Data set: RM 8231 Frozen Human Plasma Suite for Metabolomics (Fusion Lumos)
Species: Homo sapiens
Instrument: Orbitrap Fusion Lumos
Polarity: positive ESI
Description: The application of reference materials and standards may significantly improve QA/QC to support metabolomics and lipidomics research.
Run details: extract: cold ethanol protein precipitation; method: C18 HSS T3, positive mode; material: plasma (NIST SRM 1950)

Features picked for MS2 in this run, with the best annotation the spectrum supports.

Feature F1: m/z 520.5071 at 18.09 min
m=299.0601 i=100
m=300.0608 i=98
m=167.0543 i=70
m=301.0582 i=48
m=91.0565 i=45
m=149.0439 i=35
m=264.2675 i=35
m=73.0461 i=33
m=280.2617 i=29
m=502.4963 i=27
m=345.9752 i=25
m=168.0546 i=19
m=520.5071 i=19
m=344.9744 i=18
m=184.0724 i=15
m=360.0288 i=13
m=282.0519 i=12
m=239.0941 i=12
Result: ceramide; Cer 18:1;O2/16:0; C34H67NO3; [M+H-H2O]+.
Peaks: 520.5071 = C34H66NO2+ (precursor); 280.2617 = C18H34NO+; 264.2675 = C18H34N+

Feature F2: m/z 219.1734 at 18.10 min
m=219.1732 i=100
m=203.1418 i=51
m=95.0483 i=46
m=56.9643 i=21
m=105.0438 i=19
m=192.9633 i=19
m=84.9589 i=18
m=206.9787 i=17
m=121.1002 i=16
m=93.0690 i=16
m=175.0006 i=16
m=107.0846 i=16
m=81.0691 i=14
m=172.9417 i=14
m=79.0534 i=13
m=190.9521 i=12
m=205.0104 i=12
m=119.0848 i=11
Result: Ion formula C15H23O+; adduct and structure open. Confidence 1.00.
Chance of each structure: 3,5-Di-tert-butyl-4-hydroxybenzyl alcohol, CC(C)(C)c1cc(CO)cc(C(C)(C)C)c1O as [M+H-H2O]+ (19%); Muurolladie-3-One, CC1=CC2C(CC1=O)C(C)=CCC2C(C)C as [M+H]+ (4%); other (77%)
Peaks: 219.1732 = C15H23O+ (precursor); 203.1418 = C14H19O+ loss of CH4; 121.1002 = C9H13+ loss of C6H10O; 119.0848 = C9H11+; 107.0846 = C8H11+; 95.0483 = C6H7O+; 93.0690 = C7H9+; 81.0691 = C6H9+; 79.0534 = C6H7+

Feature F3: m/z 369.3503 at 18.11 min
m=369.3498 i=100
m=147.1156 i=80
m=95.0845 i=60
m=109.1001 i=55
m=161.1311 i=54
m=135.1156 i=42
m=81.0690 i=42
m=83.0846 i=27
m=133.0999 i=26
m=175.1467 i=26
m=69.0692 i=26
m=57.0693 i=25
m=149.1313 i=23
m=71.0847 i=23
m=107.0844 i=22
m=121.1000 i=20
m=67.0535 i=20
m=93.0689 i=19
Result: Ion formula C27H45+; adduct and structure open. Likely class: Steroids and steroid derivatives. Confidence 1.00.
Peaks: 369.3498 = C27H45+ (precursor); 175.1467 = C13H19+; 161.1311 = C12H17+; 149.1313 = C11H17+; 147.1156 = C11H15+; 135.1156 = C10H15+; 133.0999 = C10H13+; 121.1000 = C9H13+; 109.1001 = C8H13+; 107.0844 = C8H11+; 95.0845 = C7H11+; 93.0689 = C7H9+; 83.0846 = C6H11+; 81.0690 = C6H9+; 71.0847 = C5H11+; 69.0692 = C5H9+; 67.0535 = C5H7+; 57.0693 = C4H9+

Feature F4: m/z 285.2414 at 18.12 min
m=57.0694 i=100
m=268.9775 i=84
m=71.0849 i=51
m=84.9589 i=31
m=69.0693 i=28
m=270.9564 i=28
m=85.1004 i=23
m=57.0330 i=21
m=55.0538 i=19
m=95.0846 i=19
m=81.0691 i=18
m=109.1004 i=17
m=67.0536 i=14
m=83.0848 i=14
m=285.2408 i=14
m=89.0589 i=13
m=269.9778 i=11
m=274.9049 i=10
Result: Ion formula C17H33O3+; adduct and structure open. Confidence 0.99.
Peaks: 285.2408 = C17H33O3+ (precursor); 109.1004 = C8H13+; 95.0846 = C7H11+; 85.1004 = C6H13+; 83.0848 = C6H11+; 81.0691 = C6H9+; 71.0849 = C5H11+; 69.0693 = C5H9+; 67.0536 = C5H7+; 57.0694 = C4H9+; 57.0330 = C3H5O+; 55.0538 = C4H7+

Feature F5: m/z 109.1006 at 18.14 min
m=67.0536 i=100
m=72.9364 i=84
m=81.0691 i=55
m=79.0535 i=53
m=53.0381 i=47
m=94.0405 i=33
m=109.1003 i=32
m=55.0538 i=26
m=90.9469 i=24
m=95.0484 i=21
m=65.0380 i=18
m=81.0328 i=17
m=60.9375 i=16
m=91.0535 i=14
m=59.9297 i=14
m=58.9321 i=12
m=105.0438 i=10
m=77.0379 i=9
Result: Ion formula C8H13+; adduct and structure open. May be an in-source fragment. Confidence 0.99.
Peaks: 109.1003 = C8H13+ (precursor); 81.0691 = C6H9+ loss of C2H4; 79.0535 = C6H7+ loss of C2H6; 67.0536 = C5H7+ loss of C3H6; 65.0380 = C5H5+ loss of C3H8; 55.0538 = C4H7+ loss of C4H6; 53.0381 = C4H5+ loss of C4H8

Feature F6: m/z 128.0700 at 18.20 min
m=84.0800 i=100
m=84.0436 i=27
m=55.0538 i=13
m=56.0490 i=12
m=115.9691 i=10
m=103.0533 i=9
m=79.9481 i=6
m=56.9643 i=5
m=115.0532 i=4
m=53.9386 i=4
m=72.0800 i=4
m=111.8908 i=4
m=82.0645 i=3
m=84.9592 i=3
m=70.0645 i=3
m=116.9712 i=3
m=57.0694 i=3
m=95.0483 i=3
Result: Ion formula C6H10NO2+; adduct and structure open. Confidence 0.99.
Peaks: 84.0800 = C5H10N+ loss of CO2; 84.0436 = C4H6NO+ loss of C2H4O; 72.0800 = C4H10N+ loss of C2O2; 56.0490 = C3H6N+ loss of C3H4O2; 55.0538 = C4H7+ loss of C2H3NO2

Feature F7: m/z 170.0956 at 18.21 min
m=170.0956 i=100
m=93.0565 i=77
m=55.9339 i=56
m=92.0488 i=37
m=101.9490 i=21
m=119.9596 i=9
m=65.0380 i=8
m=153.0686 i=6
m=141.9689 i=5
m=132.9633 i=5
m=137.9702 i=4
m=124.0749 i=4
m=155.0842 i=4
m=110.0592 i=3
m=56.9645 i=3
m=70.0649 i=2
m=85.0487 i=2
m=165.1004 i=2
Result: Ion formula C12H12N+; adduct and structure open. Confidence 1.00.
Peaks: 170.0956 = C12H12N+ (precursor); 153.0686 = C12H9+ loss of NH3; 93.0565 = C6H7N+•; 92.0488 = C6H6N+ loss of C6H6; 65.0380 = C5H5+

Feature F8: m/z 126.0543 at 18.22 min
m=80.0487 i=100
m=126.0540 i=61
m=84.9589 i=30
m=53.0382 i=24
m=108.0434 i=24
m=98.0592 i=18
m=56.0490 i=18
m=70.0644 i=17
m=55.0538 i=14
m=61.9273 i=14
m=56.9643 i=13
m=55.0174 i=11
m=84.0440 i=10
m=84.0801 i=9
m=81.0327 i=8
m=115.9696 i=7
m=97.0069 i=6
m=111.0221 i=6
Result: Ion C6H8NO2+, likely [M+H]+ of C6H7NO2; structure open. Confidence 0.76.
Chance of each structure for C6H7NO2 [M+H]+: 4-Aminocatechol, Nc1ccc(O)c(O)c1 (8%); 4-iminocyclohexa-1,5-diene-1,3-diol, N=C1C=CC(O)=CC1O (4%); 3-aminobenzene-1,2-diol, Nc1cccc(O)c1O (3%); other (85%)
Peaks: 126.0540 = C6H8NO2+ (precursor); 108.0434 = C6H6NO+ loss of H2O; 98.0592 = C5H8NO+ loss of CO; 84.0440 = C4H6NO+ loss of C2H2O; 81.0327 = C5H5O+ loss of CH3NO; 80.0487 = C5H6N+ loss of CH2O2; 70.0644 = C4H8N+ loss of C2O2; 56.0490 = C3H6N+ loss of C3H2O2; 55.0538 = C4H7+ loss of C2HNO2; 55.0174 = C3H3O+ loss of C3H5NO; 53.0382 = C4H5+ loss of C2H3NO2

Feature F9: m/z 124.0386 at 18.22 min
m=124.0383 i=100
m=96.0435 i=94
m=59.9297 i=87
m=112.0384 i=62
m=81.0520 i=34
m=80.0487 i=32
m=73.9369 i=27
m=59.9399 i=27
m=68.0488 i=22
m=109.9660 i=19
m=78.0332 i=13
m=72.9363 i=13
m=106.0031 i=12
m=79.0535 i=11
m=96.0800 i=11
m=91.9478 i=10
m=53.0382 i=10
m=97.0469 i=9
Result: Ion formula C6H6NO2+; adduct and structure open. Confidence 0.99.
Chance of each structure for C6H5NO2 [M+H]+: nicotinic acid, O=C(O)c1cccnc1 (13%); 5-hydroxypyridine-2-carbaldehyde, O=Cc1ccc(O)cn1 (11%); other (76%)
Peaks: 124.0383 = C6H6NO2+ (precursor); 96.0435 = C5H6NO+ loss of CO; 80.0487 = C5H6N+ loss of CO2; 78.0332 = C5H4N+ loss of CH2O2; 68.0488 = C4H6N+ loss of C2O2; 53.0382 = C4H5+ loss of C2HNO2

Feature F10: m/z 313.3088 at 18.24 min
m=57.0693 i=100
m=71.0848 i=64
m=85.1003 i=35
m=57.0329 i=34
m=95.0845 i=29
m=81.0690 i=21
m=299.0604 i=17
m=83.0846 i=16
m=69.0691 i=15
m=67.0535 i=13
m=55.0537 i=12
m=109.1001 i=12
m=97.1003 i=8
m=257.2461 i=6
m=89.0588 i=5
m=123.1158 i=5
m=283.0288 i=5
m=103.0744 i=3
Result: Ion C20H41O2+, likely [M+H]+ of C20H40O2; structure open. Confidence 0.93.
Chance of each structure for C20H40O2 [M+H]+: eicosanoate, CCCCCCCCCCCCCCCCCCCC(=O)O (13%); Butyl palmitate, CCCCCCCCCCCCCCCC(=O)OCCCC (9%); Isobutyl palmitate, CCCCCCCCCCCCCCCC(=O)OCC(C)C (5%); ethyl stearate, CCCCCCCCCCCCCCCCCC(=O)OCC (4%); heptadecyl propanoate, CCCCCCCCCCCCCCCCCOC(=O)CC (3%); other (66%)
Peaks: 257.2461 = C16H33O2+ loss of C4H8; 123.1158 = C9H15+; 109.1001 = C8H13+; 97.1003 = C7H13+; 95.0845 = C7H11+; 85.1003 = C6H13+; 83.0846 = C6H11+; 81.0690 = C6H9+; 71.0848 = C5H11+; 69.0691 = C5H9+; 67.0535 = C5H7+; 57.0693 = C4H9+; 57.0329 = C3H5O+; 55.0537 = C4H7+

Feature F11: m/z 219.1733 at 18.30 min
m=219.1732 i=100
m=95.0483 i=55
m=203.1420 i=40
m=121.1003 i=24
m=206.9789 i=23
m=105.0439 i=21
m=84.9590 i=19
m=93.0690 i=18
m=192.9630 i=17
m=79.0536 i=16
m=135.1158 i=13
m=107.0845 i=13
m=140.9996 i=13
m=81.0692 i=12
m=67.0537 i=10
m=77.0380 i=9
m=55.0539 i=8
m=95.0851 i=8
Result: Ion formula C15H23O+; adduct and structure open. Confidence 1.00.
Chance of each structure: 3,5-Di-tert-butyl-4-hydroxybenzyl alcohol, CC(C)(C)c1cc(CO)cc(C(C)(C)C)c1O as [M+H-H2O]+ (19%); Muurolladie-3-One, CC1=CC2C(CC1=O)C(C)=CCC2C(C)C as [M+H]+ (4%); other (77%)
Peaks: 219.1732 = C15H23O+ (precursor); 203.1420 = C14H19O+ loss of CH4; 135.1158 = C10H15+ loss of C5H8O; 121.1003 = C9H13+ loss of C6H10O; 107.0845 = C8H11+; 95.0851 = C7H11+; 95.0483 = C6H7O+; 93.0690 = C7H9+; 81.0692 = C6H9+; 79.0536 = C6H7+; 77.0380 = C6H5+; 67.0537 = C5H7+; 55.0539 = C4H7+

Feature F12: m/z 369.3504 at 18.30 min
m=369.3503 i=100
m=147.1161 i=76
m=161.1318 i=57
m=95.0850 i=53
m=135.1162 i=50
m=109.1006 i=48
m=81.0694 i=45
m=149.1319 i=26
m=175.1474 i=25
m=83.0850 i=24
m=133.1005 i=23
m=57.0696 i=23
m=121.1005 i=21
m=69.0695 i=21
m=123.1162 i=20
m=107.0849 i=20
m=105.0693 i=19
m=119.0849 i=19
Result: Ion formula C27H45+; adduct and structure open. Likely class: Steroids and steroid derivatives. Confidence 1.00.
Peaks: 369.3503 = C27H45+ (precursor); 175.1474 = C13H19+; 161.1318 = C12H17+; 149.1319 = C11H17+; 147.1161 = C11H15+; 135.1162 = C10H15+; 133.1005 = C10H13+; 123.1162 = C9H15+; 121.1005 = C9H13+; 119.0849 = C9H11+; 109.1006 = C8H13+; 107.0849 = C8H11+; 105.0693 = C8H9+; 95.0850 = C7H11+; 83.0850 = C6H11+; 81.0694 = C6H9+; 69.0695 = C5H9+; 57.0696 = C4H9+

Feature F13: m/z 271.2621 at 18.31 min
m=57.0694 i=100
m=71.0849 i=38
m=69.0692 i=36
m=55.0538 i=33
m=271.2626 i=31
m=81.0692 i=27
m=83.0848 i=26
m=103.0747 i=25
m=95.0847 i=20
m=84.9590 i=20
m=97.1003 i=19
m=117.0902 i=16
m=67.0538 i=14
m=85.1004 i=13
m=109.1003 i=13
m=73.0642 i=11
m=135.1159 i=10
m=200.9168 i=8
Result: Ion C17H35O2+, likely [M+H]+ of C17H34O2; structure open. Likely class: Fatty Acyls. Confidence 0.95.
Chance of each structure for C17H34O2 [M+H]+: Methyl hexadecanoate, CCCCCCCCCCCCCCCC(=O)OC (37%); other (63%)
Peaks: 271.2626 = C17H35O2+ (precursor); 135.1159 = C10H15+; 117.0902 = C6H13O2+; 109.1003 = C8H13+; 103.0747 = C5H11O2+; 97.1003 = C7H13+; 95.0847 = C7H11+; 85.1004 = C6H13+; 83.0848 = C6H11+; 81.0692 = C6H9+; 73.0642 = C4H9O+; 71.0849 = C5H11+; 69.0692 = C5H9+; 67.0538 = C5H7+; 57.0694 = C4H9+; 55.0538 = C4H7+

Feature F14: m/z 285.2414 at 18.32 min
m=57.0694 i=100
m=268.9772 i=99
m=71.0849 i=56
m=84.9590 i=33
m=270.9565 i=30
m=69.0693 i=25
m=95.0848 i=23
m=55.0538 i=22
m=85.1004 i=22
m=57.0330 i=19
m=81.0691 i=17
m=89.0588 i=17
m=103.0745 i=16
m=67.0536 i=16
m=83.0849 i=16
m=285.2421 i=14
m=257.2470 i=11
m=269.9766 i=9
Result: Ion formula C17H33O3+; adduct and structure open. Confidence 0.99.
Peaks: 285.2421 = C17H33O3+ (precursor); 103.0745 = C5H11O2+; 95.0848 = C7H11+; 85.1004 = C6H13+; 83.0849 = C6H11+; 81.0691 = C6H9+; 71.0849 = C5H11+; 69.0693 = C5H9+; 67.0536 = C5H7+; 57.0694 = C4H9+; 57.0330 = C3H5O+; 55.0538 = C4H7+

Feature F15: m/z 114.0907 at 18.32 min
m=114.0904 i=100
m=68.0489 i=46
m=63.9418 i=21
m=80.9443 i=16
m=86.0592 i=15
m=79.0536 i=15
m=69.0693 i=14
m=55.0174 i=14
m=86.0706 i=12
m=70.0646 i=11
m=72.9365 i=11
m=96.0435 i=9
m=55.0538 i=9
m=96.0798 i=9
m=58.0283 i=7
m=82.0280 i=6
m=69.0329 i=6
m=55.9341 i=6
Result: Ion formula C6H12NO+; adduct and structure open. Confidence 1.00.
Chance of each structure for C6H11NO [M+H]+: Caprolactam, OC1=NCCCCC1 (32%); 2-imino-4-methylpentanal, CC(C)CC(=N)C=O (5%); 2-iminohexanal, CCCCC(=N)C=O (5%); other (58%)
Peaks: 114.0904 = C6H12NO+ (precursor); 96.0798 = C6H10N+ loss of H2O; 86.0592 = C4H8NO+ loss of C2H4; 79.0536 = C6H7+ loss of H2O + NH3; 70.0646 = C4H8N+ loss of C2H4O; 69.0693 = C5H9+ loss of CH3NO; 69.0329 = C4H5O+ loss of C2H7N; 68.0489 = C4H6N+ loss of C2H6O; 58.0283 = C2H4NO+ loss of C4H8; 55.0538 = C4H7+ loss of C2H5NO; 55.0174 = C3H3O+ loss of C3H9N

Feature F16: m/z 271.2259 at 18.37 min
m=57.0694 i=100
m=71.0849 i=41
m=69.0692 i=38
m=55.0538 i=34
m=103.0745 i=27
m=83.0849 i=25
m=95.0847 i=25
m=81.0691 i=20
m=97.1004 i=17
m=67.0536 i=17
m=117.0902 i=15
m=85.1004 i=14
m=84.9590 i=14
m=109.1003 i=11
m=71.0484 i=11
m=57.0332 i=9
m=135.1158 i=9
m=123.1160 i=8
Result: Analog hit: MG 14:0 | [M+H-H2O]+ | delta -14.0157 | -CH2. That gives C16H31O3+. The formula is firmer than the structure.
Peaks: 123.1160 = C9H15+; 117.0902 = C6H13O2+; 109.1003 = C8H13+; 103.0745 = C5H11O2+; 97.1004 = C7H13+; 95.0847 = C7H11+; 85.1004 = C6H13+; 83.0849 = C6H11+; 81.0691 = C6H9+; 71.0849 = C5H11+; 71.0484 = C4H7O+; 69.0692 = C5H9+; 67.0536 = C5H7+; 57.0694 = C4H9+; 57.0332 = C3H5O+; 55.0538 = C4H7+

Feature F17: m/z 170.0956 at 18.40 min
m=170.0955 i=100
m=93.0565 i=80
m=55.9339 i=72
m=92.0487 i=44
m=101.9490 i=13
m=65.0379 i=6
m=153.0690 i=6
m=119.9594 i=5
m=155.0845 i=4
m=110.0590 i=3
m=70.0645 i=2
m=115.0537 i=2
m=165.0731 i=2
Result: Ion formula C12H12N+; adduct and structure open. Likely class: Benzene and substituted derivatives. Confidence 1.00.
Peaks: 170.0955 = C12H12N+ (precursor); 153.0690 = C12H9+ loss of NH3; 93.0565 = C6H7N+•; 92.0487 = C6H6N+ loss of C6H6; 65.0379 = C5H5+

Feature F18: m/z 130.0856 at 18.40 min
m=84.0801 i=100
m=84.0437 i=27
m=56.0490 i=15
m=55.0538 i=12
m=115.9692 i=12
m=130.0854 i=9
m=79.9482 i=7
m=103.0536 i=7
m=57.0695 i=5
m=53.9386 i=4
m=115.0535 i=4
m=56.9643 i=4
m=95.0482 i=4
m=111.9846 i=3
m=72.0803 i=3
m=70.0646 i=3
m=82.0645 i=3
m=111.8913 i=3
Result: Ion formula C6H12NO2+; adduct and structure open. Confidence 1.00.
Peaks: 130.0854 = C6H12NO2+ (precursor); 84.0801 = C5H10N+ loss of CH2O2; 84.0437 = C4H6NO+ loss of C2H6O; 57.0695 = C4H9+ loss of C2H3NO2; 56.0490 = C3H6N+ loss of C3H6O2; 55.0538 = C4H7+ loss of C2H5NO2

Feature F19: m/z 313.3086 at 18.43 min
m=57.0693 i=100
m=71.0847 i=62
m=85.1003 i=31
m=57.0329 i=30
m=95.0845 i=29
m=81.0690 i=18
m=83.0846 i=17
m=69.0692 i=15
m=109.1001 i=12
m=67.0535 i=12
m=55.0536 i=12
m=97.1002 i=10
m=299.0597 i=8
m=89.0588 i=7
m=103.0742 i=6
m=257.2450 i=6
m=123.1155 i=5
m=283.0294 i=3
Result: Ion C20H41O2+, likely [M+H]+ of C20H40O2; structure open. Confidence 0.93.
Chance of each structure for C20H40O2 [M+H]+: eicosanoate, CCCCCCCCCCCCCCCCCCCC(=O)O (13%); Butyl palmitate, CCCCCCCCCCCCCCCC(=O)OCCCC (9%); Isobutyl palmitate, CCCCCCCCCCCCCCCC(=O)OCC(C)C (5%); ethyl stearate, CCCCCCCCCCCCCCCCCC(=O)OCC (4%); heptadecyl propanoate, CCCCCCCCCCCCCCCCCOC(=O)CC (3%); other (66%)
Peaks: 257.2450 = C16H33O2+ loss of C4H8; 123.1155 = C9H15+; 109.1001 = C8H13+; 103.0742 = C5H11O2+; 97.1002 = C7H13+; 95.0845 = C7H11+; 85.1003 = C6H13+; 83.0846 = C6H11+; 81.0690 = C6H9+; 71.0847 = C5H11+; 69.0692 = C5H9+; 67.0535 = C5H7+; 57.0693 = C4H9+; 57.0329 = C3H5O+; 55.0536 = C4H7+

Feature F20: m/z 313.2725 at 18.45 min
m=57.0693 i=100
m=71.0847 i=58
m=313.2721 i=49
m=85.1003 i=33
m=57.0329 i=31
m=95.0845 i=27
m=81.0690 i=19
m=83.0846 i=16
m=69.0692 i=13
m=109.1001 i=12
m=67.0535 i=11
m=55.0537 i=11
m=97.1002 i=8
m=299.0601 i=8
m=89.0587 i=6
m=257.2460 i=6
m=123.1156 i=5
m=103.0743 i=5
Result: Lipid MG 16:0 (C19H38O4, [M+H-H2O]+); chains and positions are not fixed. Confidence 0.92.
Peaks: 313.2721 = C19H37O3+ (precursor); 257.2460 = C16H33O2+ loss of C3H4O; 123.1156 = C9H15+; 109.1001 = C8H13+; 103.0743 = C5H11O2+; 97.1002 = C7H13+; 95.0845 = C7H11+; 85.1003 = C6H13+; 83.0846 = C6H11+; 81.0690 = C6H9+; 71.0847 = C5H11+; 69.0692 = C5H9+; 67.0535 = C5H7+; 57.0693 = C4H9+; 57.0329 = C3H5O+; 55.0537 = C4H7+

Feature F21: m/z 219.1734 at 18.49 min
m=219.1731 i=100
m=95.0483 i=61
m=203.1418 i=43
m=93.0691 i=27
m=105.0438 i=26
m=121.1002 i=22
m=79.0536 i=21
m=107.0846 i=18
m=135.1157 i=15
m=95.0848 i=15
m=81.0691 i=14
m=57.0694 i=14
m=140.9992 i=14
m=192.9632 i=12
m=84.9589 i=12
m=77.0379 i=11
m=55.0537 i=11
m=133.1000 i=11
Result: Ion formula C15H23O+; adduct and structure open. Confidence 1.00.
Chance of each structure: 3,5-Di-tert-butyl-4-hydroxybenzyl alcohol, CC(C)(C)c1cc(CO)cc(C(C)(C)C)c1O as [M+H-H2O]+ (19%); Muurolladie-3-One, CC1=CC2C(CC1=O)C(C)=CCC2C(C)C as [M+H]+ (4%); other (77%)
Peaks: 219.1731 = C15H23O+ (precursor); 203.1418 = C14H19O+ loss of CH4; 135.1157 = C10H15+ loss of C5H8O; 133.1000 = C10H13+ loss of C5H10O; 121.1002 = C9H13+ loss of C6H10O; 107.0846 = C8H11+; 95.0848 = C7H11+; 95.0483 = C6H7O+; 93.0691 = C7H9+; 81.0691 = C6H9+; 79.0536 = C6H7+; 77.0379 = C6H5+; 57.0694 = C4H9+; 55.0537 = C4H7+

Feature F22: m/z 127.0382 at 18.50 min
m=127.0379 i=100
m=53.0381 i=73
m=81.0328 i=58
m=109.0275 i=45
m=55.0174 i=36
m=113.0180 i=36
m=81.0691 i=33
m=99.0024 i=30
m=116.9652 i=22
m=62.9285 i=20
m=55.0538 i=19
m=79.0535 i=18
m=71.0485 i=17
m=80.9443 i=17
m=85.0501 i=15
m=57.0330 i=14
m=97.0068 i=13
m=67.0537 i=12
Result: Ion formula C6H7O3+; adduct and structure open. Confidence 0.99.
Peaks: 127.0379 = C6H7O3+ (precursor); 109.0275 = C6H5O2+ loss of H2O; 81.0328 = C5H5O+ loss of CH2O2; 71.0485 = C4H7O+ loss of C2O2; 57.0330 = C3H5O+ loss of C3H2O2; 55.0538 = C4H7+ loss of C2O3; 55.0174 = C3H3O+ loss of C3H4O2; 53.0381 = C4H5+ loss of C2H2O3

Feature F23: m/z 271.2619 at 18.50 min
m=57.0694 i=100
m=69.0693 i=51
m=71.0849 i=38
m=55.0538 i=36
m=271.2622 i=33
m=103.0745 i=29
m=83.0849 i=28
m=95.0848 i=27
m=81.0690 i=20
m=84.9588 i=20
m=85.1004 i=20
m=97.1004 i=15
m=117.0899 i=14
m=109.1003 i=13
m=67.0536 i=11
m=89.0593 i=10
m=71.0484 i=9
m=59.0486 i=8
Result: Ion C17H35O2+, likely [M+H]+ of C17H34O2; structure open. Likely class: Fatty Acyls. Confidence 0.97.
Chance of each structure for C17H34O2 [M+H]+: Methyl hexadecanoate, CCCCCCCCCCCCCCCC(=O)OC (38%); other (62%)
Peaks: 271.2622 = C17H35O2+ (precursor); 117.0899 = C6H13O2+; 109.1003 = C8H13+; 103.0745 = C5H11O2+; 97.1004 = C7H13+; 95.0848 = C7H11+; 85.1004 = C6H13+; 83.0849 = C6H11+; 81.0690 = C6H9+; 71.0849 = C5H11+; 71.0484 = C4H7O+; 69.0693 = C5H9+; 67.0536 = C5H7+; 59.0486 = C3H7O+; 57.0694 = C4H9+; 55.0538 = C4H7+

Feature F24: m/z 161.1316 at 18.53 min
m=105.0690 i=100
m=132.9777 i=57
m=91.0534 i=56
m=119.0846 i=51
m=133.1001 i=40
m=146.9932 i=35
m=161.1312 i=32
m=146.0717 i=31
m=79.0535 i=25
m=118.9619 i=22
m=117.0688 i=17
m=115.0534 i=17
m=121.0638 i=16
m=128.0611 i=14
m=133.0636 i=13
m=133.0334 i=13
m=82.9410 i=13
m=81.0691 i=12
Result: Ion formula C12H17+; adduct and structure open. Confidence 0.92.
Peaks: 161.1312 = C12H17+ (precursor); 133.1001 = C10H13+ loss of C2H4; 119.0846 = C9H11+ loss of C3H6; 117.0688 = C9H9+ loss of C3H8; 105.0690 = C8H9+ loss of C4H8; 91.0534 = C7H7+ loss of C5H10; 81.0691 = C6H9+ loss of C6H8; 79.0535 = C6H7+ loss of C6H10

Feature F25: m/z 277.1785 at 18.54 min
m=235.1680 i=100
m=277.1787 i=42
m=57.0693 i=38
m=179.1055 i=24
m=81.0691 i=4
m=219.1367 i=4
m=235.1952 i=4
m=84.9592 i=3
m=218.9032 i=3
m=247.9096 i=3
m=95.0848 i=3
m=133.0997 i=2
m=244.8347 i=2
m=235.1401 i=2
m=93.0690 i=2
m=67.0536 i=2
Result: Ion formula C17H25O3+; adduct and structure open. Confidence 0.99.
Peaks: 277.1787 = C17H25O3+ (precursor); 235.1680 = C15H23O2+ loss of C2H2O; 179.1055 = C11H15O2+ loss of C6H10O; 57.0693 = C4H9+

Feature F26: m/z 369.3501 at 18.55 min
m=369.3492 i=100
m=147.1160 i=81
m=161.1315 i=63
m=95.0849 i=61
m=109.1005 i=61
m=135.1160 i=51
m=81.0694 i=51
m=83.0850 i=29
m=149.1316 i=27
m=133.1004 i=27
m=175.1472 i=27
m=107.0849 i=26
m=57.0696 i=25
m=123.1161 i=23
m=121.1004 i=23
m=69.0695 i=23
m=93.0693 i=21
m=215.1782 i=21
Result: Ion formula C27H45+; adduct and structure open. Likely class: Steroids and steroid derivatives. Confidence 1.00.
Peaks: 369.3492 = C27H45+ (precursor); 215.1782 = C16H23+; 175.1472 = C13H19+; 161.1315 = C12H17+; 149.1316 = C11H17+; 147.1160 = C11H15+; 135.1160 = C10H15+; 133.1004 = C10H13+; 123.1161 = C9H15+; 121.1004 = C9H13+; 109.1005 = C8H13+; 107.0849 = C8H11+; 95.0849 = C7H11+; 93.0693 = C7H9+; 83.0850 = C6H11+; 81.0694 = C6H9+; 69.0695 = C5H9+; 57.0696 = C4H9+

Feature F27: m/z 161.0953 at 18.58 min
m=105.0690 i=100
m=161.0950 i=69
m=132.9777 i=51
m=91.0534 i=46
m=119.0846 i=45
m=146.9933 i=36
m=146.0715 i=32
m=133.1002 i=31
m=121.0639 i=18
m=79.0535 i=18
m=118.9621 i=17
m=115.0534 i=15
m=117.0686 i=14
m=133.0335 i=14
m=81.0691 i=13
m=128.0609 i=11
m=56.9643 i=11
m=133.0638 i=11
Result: Ion formula C11H13O+; adduct and structure open. Confidence 0.99.
Peaks: 161.0950 = C11H13O+ (precursor); 146.0715 = C10H10O+•; 133.1002 = C10H13+ loss of CO; 133.0638 = C9H9O+ loss of C2H4; 128.0609 = C10H8+•; 121.0639 = C8H9O+ loss of C3H4; 119.0846 = C9H11+ loss of C2H2O; 117.0686 = C9H9+ loss of C2H4O; 115.0534 = C9H7+ loss of C2H6O; 105.0690 = C8H9+ loss of C3H4O; 91.0534 = C7H7+ loss of C4H6O; 81.0691 = C6H9+ loss of C5H4O; 79.0535 = C6H7+ loss of C5H6O

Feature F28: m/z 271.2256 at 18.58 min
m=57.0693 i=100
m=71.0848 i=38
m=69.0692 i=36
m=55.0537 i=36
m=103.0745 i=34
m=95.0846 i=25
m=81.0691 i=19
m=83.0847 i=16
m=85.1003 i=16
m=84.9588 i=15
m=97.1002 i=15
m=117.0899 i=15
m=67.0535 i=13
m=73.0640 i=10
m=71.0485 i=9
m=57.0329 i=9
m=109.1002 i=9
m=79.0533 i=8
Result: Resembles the [M+H-H2O]+ spectrum of MG 12:0 (m/z 257.2111); the precursor differs by +CH2. Ion formula C16H31O3+. Likely change: one more CH2 (methylated form or homolog). The scaffold is a hypothesis.
Peaks: 117.0899 = C6H13O2+; 109.1002 = C8H13+; 103.0745 = C5H11O2+; 97.1002 = C7H13+; 95.0846 = C7H11+; 85.1003 = C6H13+; 83.0847 = C6H11+; 81.0691 = C6H9+; 79.0533 = C6H7+; 71.0848 = C5H11+; 71.0485 = C4H7O+; 69.0692 = C5H9+; 67.0535 = C5H7+; 57.0693 = C4H9+; 57.0329 = C3H5O+; 55.0537 = C4H7+

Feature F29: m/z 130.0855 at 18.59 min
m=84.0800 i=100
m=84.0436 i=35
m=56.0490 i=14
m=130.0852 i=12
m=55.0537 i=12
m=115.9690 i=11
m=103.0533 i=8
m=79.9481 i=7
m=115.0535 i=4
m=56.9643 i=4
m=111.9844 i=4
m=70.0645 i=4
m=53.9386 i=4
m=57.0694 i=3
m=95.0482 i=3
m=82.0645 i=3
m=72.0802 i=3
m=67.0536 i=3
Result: Ion formula C6H12NO2+; adduct and structure open. Confidence 1.00.
Peaks: 130.0852 = C6H12NO2+ (precursor); 84.0800 = C5H10N+ loss of CH2O2; 84.0436 = C4H6NO+ loss of C2H6O; 70.0645 = C4H8N+ loss of C2H4O2; 56.0490 = C3H6N+ loss of C3H6O2; 55.0537 = C4H7+ loss of C2H5NO2
